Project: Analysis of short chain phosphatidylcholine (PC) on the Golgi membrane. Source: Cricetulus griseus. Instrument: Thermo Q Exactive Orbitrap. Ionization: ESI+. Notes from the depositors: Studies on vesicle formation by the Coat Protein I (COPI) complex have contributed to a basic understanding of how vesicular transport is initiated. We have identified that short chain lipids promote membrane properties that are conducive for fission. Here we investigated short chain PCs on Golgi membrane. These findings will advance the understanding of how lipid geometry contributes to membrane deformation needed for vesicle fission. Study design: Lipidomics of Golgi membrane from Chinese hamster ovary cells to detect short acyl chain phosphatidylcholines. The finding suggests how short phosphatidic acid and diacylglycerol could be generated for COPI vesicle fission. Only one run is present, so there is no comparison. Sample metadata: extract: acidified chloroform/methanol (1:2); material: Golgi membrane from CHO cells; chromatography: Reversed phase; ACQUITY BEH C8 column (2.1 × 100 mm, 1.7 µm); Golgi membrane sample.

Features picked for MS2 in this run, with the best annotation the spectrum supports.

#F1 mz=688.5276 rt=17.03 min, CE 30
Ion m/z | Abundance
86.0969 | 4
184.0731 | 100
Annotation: Likely formula C38H74NO7P ([M+H]+, ion C38H75NO7P+). Class: Glycerophospholipids. Confidence 0.99.
Peak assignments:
  86.0969 C5H12N+
  184.0731 C5H15NO4P+

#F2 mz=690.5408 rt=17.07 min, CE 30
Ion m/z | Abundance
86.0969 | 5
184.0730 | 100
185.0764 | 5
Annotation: Ion formula C38H77NO7P+; adduct and structure open. Class: Glycerophospholipids. Confidence 0.99.
Peak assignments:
  86.0969 C5H12N+
  184.0730 C5H15NO4P+

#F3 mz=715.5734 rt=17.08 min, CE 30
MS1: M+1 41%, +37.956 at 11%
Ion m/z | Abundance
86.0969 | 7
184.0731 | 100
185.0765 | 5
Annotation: [M+H]+ of SM 35:2;O2, C40H79N2O6P (rule-based lipid annotation). Sum composition; the individual chains are not resolved.
Peak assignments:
  86.0969 C5H12N+
  184.0731 C5H15NO4P+

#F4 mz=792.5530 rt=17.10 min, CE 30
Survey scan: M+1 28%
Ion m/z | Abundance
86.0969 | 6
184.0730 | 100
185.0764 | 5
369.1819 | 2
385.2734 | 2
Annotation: Ion formula C45H79NO8P+; adduct and structure open. Class: Glycerophospholipids. Confidence 0.99.
Peak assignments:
  86.0969 C5H12N+
  184.0730 C5H15NO4P+

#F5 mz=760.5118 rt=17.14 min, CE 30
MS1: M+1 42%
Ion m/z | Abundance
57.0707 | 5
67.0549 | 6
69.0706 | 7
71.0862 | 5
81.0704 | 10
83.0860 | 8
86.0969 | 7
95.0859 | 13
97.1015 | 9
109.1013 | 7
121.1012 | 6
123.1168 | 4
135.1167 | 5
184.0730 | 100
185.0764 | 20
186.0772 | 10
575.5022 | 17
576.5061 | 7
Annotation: Likely formula C40H74NO10P ([M+H]+, ion C40H75NO10P+). Class: Glycerophospholipids. Confidence 0.97.
Peak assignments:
  57.0707 C4H9+
  67.0549 C5H7+
  69.0706 C5H9+
  71.0862 C5H11+
  81.0704 C6H9+
  83.0860 C6H11+
  86.0969 C5H12N+
  95.0859 C7H11+
  97.1015 C7H13+
  109.1013 C8H13+
  121.1012 C9H13+
  135.1167 C10H15+
  184.0730 C5H15NO4P+

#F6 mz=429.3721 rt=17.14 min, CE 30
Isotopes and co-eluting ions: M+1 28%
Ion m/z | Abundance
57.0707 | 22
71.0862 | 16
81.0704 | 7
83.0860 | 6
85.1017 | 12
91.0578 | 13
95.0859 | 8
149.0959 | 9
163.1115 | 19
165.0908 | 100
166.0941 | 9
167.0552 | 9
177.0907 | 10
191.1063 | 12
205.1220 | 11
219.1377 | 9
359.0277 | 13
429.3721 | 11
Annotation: Ion formula C29H49O2+; adduct and structure open. Class: Prenol lipids. Confidence 0.99.
Candidates, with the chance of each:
  Cc1c(C)c2c(c(C)c1O)C=CC(C)(CCCC(C)CCCC(C)CCCC(C)C)O2 as [M+H]+: 12%
  Tocopherylquinone, CC1=C(C)C(=O)C(CCC(C)(O)CCCC(C)CCCC(C)CCCC(C)C)=C(C)C1=O as [M+H-H2O]+: 9%
  Cc1c(C)c2c(c(C)c1O)CCC(C)(CCCC(C)CCCC(C)CCCC(C)(C)O)O2 as [M+H-H2O]+: 4%
  13-hydroxy-alpha-tocopherol, Cc1c(C)c2c(c(C)c1O)CCC(C)(CCCC(C)CCCC(C)CCCC(C)CO)O2 as [M+H-H2O]+: 3%
  none of these: 72%
Peak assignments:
  57.0707 C4H9+
  71.0862 C5H11+
  81.0704 C6H9+
  83.0860 C6H11+
  85.1017 C6H13+
  95.0859 C7H11+
  149.0959 C10H13O+
  163.1115 C11H15O+
  165.0908 C10H13O2+
  177.0907 C11H13O2+
  191.1063 C12H15O2+
  205.1220 C13H17O2+
  219.1377 C14H19O2+
  429.3721 C29H49O2+ (precursor)

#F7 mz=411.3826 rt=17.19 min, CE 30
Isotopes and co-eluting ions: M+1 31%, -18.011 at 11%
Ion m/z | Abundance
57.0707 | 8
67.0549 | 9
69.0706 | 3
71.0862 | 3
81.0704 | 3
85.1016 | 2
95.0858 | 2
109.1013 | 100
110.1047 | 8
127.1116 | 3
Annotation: Ion formula C26H51O3+; adduct and structure open. Class: Fatty Acyls. Confidence 1.00.
Peak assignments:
  57.0707 C4H9+
  67.0549 C5H7+
  109.1013 C8H13+

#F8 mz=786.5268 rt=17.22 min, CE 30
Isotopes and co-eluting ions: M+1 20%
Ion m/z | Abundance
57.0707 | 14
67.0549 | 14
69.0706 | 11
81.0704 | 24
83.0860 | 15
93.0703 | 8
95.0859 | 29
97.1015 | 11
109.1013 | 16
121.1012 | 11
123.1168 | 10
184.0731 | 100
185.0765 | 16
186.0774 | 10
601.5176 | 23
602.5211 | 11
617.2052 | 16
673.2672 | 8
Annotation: Likely formula C42H76NO10P ([M+H]+, ion C42H77NO10P+). Class: Glycerophospholipids. Confidence 0.94.
Peak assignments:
  57.0707 C4H9+
  67.0549 C5H7+
  69.0706 C5H9+
  81.0704 C6H9+
  83.0860 C6H11+
  93.0703 C7H9+
  95.0859 C7H11+
  97.1015 C7H13+
  109.1013 C8H13+
  121.1012 C9H13+
  184.0731 C5H15NO4P+

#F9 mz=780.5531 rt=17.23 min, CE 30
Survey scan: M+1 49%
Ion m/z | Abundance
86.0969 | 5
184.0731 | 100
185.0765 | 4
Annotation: Fragments are those of a phosphatidylcholine. Mass fits PC 36:5, C44H78NO8P, as [M+H]+.
Peak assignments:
  86.0969 C5H12N+
  184.0731 C5H15NO4P+

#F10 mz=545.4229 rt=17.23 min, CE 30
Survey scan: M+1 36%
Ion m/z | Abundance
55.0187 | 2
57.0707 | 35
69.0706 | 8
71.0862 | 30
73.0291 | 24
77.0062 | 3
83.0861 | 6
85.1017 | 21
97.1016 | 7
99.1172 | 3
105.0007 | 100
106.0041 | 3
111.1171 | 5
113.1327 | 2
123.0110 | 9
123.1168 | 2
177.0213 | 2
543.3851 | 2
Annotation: Ion formula C31H61O5S+; adduct and structure open. Class: Carboxylic acids and derivatives. Confidence 0.96.
Peak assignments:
  57.0707 C4H9+
  69.0706 C5H9+
  71.0862 C5H11+
  73.0291 C3H5O2+
  83.0861 C6H11+
  85.1017 C6H13+
  97.1016 C7H13+
  105.0007 C3H5O2S+
  111.1171 C8H15+
  123.0110 C3H7O3S+

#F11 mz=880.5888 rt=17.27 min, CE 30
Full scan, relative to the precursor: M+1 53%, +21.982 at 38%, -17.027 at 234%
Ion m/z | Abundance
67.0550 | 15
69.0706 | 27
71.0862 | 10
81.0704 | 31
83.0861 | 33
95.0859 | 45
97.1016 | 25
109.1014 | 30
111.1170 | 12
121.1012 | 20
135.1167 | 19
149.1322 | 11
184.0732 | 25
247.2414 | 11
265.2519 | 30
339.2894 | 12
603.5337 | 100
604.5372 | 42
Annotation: Ion formula C45H87NO13P+; adduct and structure open. Class: Glycerophospholipids. Confidence 0.97.
Peak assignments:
  67.0550 C5H7+
  69.0706 C5H9+
  71.0862 C5H11+
  81.0704 C6H9+
  83.0861 C6H11+
  95.0859 C7H11+
  97.1016 C7H13+
  109.1014 C8H13+
  111.1170 C8H15+
  121.1012 C9H13+
  135.1167 C10H15+
  149.1322 C11H17+
  184.0732 C5H15NO4P+
  339.2894 C21H39O3+
  603.5337 C39H71O4+

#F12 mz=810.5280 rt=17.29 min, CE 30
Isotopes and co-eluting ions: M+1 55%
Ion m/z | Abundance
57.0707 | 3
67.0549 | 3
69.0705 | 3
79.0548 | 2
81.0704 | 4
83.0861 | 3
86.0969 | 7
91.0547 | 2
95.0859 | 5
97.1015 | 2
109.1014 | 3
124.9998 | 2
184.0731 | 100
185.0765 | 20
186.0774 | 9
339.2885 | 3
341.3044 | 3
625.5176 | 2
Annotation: Ion formula C44H77NO10P+; adduct and structure open. Class: Glycerophospholipids. Confidence 1.00.
Candidates, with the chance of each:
  CCCCCCCCCCCCCCCC(=O)OCC(COP(=O)([O-])OCC[N+](C)(C)C)OC(=O)CCCC=CCC1C=CC(=O)C1=CC1OC1CCCCC as [M+H]+: 10%
  CCCCCC(=O)C=CC=CCCCCCCCC(=O)OCC(COP(=O)(O)OCC[N+](C)(C)C)OC(=O)CCCCCCCCc1oc(CCC)c(C)c1C as [M+H]+: 9%
  CCC=CCC(O)C=CC=CCCCCCCCC(=O)OC(COC(=O)CCCCCCCCc1oc(CCC)c(C)c1C)COP(=O)(O)OCC[N+](C)(C)C as [M+H]+: 7%
  CCC=CCC=CC=CC(O)CCCCCCCC(=O)OC(COC(=O)CCCCCCCCc1oc(CCC)c(C)c1C)COP(=O)(O)OCC[N+](C)(C)C as [M+H]+: 7%
  CCCCCC=CC=CC(=O)CCCCCCCC(=O)OCC(COP(=O)(O)OCC[N+](C)(C)C)OC(=O)CCCCCCCCc1oc(CCC)c(C)c1C as [M+H]+: 7%
  none of these: 60%
Peak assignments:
  81.0704 C6H9+
  86.0969 C5H12N+
  95.0859 C7H11+
  184.0731 C5H15NO4P+

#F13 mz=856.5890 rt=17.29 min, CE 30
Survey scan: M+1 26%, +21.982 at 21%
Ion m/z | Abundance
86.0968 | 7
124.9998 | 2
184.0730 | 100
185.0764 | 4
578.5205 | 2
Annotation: [M+H]+ of PC 42:9, C50H82NO8P. Confidence 0.97.
Peak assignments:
  86.0968 C5H12N+
  184.0730 C5H15NO4P+

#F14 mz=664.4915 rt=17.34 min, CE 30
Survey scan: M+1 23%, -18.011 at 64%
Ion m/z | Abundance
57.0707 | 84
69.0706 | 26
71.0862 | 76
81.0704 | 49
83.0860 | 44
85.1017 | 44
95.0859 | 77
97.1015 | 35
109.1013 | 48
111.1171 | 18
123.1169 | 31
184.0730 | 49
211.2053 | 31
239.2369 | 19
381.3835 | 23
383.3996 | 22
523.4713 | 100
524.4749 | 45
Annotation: Ion formula C35H71NO8P+; adduct and structure open. Class: Glycerophospholipids. Confidence 1.00.
Peak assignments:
  57.0707 C4H9+
  69.0706 C5H9+
  71.0862 C5H11+
  81.0704 C6H9+
  83.0860 C6H11+
  85.1017 C6H13+
  95.0859 C7H11+
  97.1015 C7H13+
  109.1013 C8H13+
  111.1171 C8H15+
  184.0730 C5H15NO4P+
  211.2053 C14H27O+
  239.2369 C16H31O+
  523.4713 C33H63O4+

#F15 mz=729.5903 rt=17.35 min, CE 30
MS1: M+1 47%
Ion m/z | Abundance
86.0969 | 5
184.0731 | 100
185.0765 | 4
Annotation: [M+H]+ of SM 36:2;O2, C41H81N2O6P (rule-based lipid annotation). Only the total of carbons and double bonds is known.
Peak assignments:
  86.0969 C5H12N+
  184.0731 C5H15NO4P+

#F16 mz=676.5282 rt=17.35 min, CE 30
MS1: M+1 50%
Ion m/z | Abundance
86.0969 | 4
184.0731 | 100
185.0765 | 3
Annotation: Level 3: PC O-29:1 | C37H74NO7P | [M+H]+. Only the total of carbons and double bonds is known.
Peak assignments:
  86.0969 C5H12N+
  184.0731 C5H15NO4P+

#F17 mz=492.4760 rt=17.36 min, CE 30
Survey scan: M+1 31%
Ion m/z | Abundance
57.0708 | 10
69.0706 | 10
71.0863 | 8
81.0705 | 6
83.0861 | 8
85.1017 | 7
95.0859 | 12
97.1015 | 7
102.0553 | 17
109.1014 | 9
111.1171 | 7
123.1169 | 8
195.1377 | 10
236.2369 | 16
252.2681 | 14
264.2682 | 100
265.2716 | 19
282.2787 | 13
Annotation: Lipid: Cer 18:1;O2/14:0 (C32H63NO3, [M+H-H2O]+). Double-bond positions are not determined.
Peak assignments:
  57.0708 C4H9+
  69.0706 C5H9+
  71.0863 C5H11+
  81.0705 C6H9+
  83.0861 C6H11+
  85.1017 C6H13+
  95.0859 C7H11+
  97.1015 C7H13+
  102.0553 C4H8NO2+
  109.1014 C8H13+
  111.1171 C8H15+
  195.1377 C12H19O2+
  236.2369 C16H30N+
  252.2681 C17H34N+
  264.2682 C18H34N+
  282.2787 C18H36NO+

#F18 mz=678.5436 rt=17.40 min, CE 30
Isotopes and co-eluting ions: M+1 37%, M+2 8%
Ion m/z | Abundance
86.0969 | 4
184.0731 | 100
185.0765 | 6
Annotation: Level 3: PC O-29:0 | C37H76NO7P | [M+H]+.
Peak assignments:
  86.0969 C5H12N+
  184.0731 C5H15NO4P+

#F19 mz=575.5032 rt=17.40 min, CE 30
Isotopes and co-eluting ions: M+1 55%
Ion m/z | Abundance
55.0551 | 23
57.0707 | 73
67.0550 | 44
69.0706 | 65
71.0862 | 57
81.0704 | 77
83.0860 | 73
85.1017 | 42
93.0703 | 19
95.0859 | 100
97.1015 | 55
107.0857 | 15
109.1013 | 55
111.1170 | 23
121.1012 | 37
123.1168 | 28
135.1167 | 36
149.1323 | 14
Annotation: Likely formula C37H68O5 ([M+H-H2O]+, ion C37H67O4+). Class: Glycerolipids. Confidence 0.94.
Peak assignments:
  55.0551 C4H7+
  57.0707 C4H9+
  67.0550 C5H7+
  69.0706 C5H9+
  71.0862 C5H11+
  81.0704 C6H9+
  83.0860 C6H11+
  85.1017 C6H13+
  93.0703 C7H9+
  95.0859 C7H11+
  97.1015 C7H13+
  107.0857 C8H11+
  109.1013 C8H13+
  111.1170 C8H15+
  121.1012 C9H13+
  135.1167 C10H15+
  149.1323 C11H17+

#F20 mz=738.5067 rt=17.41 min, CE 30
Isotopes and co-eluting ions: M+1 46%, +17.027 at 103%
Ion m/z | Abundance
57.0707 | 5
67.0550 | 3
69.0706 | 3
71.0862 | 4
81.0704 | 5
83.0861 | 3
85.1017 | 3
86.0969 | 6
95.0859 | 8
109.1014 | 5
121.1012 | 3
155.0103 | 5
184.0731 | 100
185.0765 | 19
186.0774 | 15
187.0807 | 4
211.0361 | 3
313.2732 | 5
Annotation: Ion formula C41H73NO8P+; adduct and structure open. Class: Glycerophospholipids. Confidence 1.00.
Peak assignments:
  57.0707 C4H9+
  71.0862 C5H11+
  81.0704 C6H9+
  86.0969 C5H12N+
  95.0859 C7H11+
  109.1014 C8H13+
  155.0103 C3H8O5P+
  184.0731 C5H15NO4P+
  313.2732 C19H37O3+

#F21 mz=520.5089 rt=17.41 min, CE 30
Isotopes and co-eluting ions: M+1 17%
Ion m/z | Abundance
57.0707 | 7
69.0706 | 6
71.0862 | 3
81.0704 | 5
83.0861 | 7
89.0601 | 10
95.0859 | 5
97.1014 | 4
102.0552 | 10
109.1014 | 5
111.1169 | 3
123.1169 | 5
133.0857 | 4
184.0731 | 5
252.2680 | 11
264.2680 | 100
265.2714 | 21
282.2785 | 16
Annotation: ceramide; Cer 18:1;O2/16:0; C34H67NO3; [M+H-H2O]+.
Peak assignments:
  57.0707 C4H9+
  69.0706 C5H9+
  81.0704 C6H9+
  83.0861 C6H11+
  95.0859 C7H11+
  97.1014 C7H13+
  102.0552 C4H8NO2+
  109.1014 C8H13+

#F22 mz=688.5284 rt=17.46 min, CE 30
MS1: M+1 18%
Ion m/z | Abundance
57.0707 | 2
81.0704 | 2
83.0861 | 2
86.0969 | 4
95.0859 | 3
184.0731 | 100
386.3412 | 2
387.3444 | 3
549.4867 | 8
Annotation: [M+H]+ of PC O-30:2, C38H74NO7P (rule-based lipid annotation). Only the total of carbons and double bonds is known.
Peak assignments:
  86.0969 C5H12N+
  184.0731 C5H15NO4P+
  549.4867 C35H65O4+

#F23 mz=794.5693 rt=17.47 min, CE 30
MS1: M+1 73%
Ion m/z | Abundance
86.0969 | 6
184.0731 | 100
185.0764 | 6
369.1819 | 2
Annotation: Ion formula C45H81NO8P+; adduct and structure open. Class: Glycerophospholipids. Confidence 1.00.
Peak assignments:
  86.0969 C5H12N+
  184.0731 C5H15NO4P+

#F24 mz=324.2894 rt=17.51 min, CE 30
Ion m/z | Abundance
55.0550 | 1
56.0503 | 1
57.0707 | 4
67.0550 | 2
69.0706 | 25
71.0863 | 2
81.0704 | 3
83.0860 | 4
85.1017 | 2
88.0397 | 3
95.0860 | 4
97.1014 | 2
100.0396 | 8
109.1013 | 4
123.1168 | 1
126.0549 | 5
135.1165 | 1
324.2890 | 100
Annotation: Ion formula C20H38NO2+; adduct and structure open. Confidence 0.99.
Candidates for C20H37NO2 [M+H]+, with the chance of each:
  4-heptadecyl-3H-1,3-oxazol-2-one, CCCCCCCCCCCCCCCCCc1coc(=O)[nH]1: 16%
  5-heptadecyl-3H-1,3-oxazol-2-one, CCCCCCCCCCCCCCCCCc1c[nH]c(=O)o1: 11%
  3-hexadecyl-1H-pyrrole-2,5-diol, CCCCCCCCCCCCCCCCc1cc(O)[nH]c1O: 8%
  none of these: 65%
Peak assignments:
  55.0550 C4H7+
  56.0503 C3H6N+
  57.0707 C4H9+
  67.0550 C5H7+
  69.0706 C5H9+
  71.0863 C5H11+
  81.0704 C6H9+
  83.0860 C6H11+
  85.1017 C6H13+
  88.0397 C3H6NO2+
  95.0860 C7H11+
  97.1014 C7H13+
  100.0396 C4H6NO2+
  109.1013 C8H13+
  126.0549 C6H8NO2+
  135.1165 C10H15+
  324.2890 C20H38NO2+ (precursor)

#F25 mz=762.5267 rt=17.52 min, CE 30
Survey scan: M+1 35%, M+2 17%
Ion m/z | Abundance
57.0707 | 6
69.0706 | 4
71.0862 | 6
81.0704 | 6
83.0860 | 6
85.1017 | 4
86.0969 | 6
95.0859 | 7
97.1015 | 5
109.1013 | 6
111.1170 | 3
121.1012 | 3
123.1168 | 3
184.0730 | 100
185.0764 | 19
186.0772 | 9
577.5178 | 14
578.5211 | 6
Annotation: [M+H]+ of PS 34:1, C40H76NO10P. Confidence 0.95.
Peak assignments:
  57.0707 C4H9+
  69.0706 C5H9+
  71.0862 C5H11+
  81.0704 C6H9+
  83.0860 C6H11+
  85.1017 C6H13+
  86.0969 C5H12N+
  95.0859 C7H11+
  97.1015 C7H13+
  109.1013 C8H13+
  184.0730 C5H15NO4P+

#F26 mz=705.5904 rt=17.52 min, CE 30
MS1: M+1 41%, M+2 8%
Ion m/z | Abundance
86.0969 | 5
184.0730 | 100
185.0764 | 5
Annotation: [M+H]+ of SM 34:0;O2, C39H81N2O6P (rule-based lipid annotation).
Peak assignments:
  86.0969 C5H12N+
  184.0730 C5H15NO4P+

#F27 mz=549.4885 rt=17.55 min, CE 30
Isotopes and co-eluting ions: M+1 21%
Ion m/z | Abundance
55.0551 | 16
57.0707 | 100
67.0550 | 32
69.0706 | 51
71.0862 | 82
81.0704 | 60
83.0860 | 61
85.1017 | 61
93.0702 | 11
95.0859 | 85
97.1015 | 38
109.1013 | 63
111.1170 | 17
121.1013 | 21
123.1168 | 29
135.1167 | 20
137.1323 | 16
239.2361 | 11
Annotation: Likely formula C35H66O5 ([M+H-H2O]+, ion C35H65O4+). Class: Glycerolipids. Confidence 0.95.
Peak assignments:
  55.0551 C4H7+
  57.0707 C4H9+
  67.0550 C5H7+
  69.0706 C5H9+
  71.0862 C5H11+
  81.0704 C6H9+
  83.0860 C6H11+
  85.1017 C6H13+
  93.0702 C7H9+
  95.0859 C7H11+
  97.1015 C7H13+
  109.1013 C8H13+
  111.1170 C8H15+
  121.1013 C9H13+
  135.1167 C10H15+
  137.1323 C10H17+

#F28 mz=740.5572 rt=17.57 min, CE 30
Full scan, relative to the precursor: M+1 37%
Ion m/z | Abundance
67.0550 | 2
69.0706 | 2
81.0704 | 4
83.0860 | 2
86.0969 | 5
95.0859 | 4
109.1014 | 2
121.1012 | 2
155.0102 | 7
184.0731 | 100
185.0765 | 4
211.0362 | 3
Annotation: ether phosphatidylcholine; PC O-34:4; C42H78NO7P; [M+H]+.
Peak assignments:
  86.0969 C5H12N+
  95.0859 C7H11+
  155.0102 C3H8O5P+
  184.0731 C5H15NO4P+

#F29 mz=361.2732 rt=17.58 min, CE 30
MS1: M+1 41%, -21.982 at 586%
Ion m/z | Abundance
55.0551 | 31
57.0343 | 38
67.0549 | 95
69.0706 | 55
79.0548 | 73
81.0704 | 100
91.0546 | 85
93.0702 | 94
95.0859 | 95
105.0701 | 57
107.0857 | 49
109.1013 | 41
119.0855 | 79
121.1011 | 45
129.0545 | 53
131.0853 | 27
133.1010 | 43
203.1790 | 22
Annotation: Ion formula C23H37O3+; adduct and structure open. Confidence 1.00.
Peak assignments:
  55.0551 C4H7+
  57.0343 C3H5O+
  67.0549 C5H7+
  69.0706 C5H9+
  79.0548 C6H7+
  81.0704 C6H9+
  91.0546 C7H7+
  93.0702 C7H9+
  95.0859 C7H11+
  105.0701 C8H9+
  107.0857 C8H11+
  109.1013 C8H13+
  119.0855 C9H11+
  121.1011 C9H13+
  129.0545 C6H9O3+
  131.0853 C10H11+
  133.1010 C10H13+
  203.1790 C15H23+
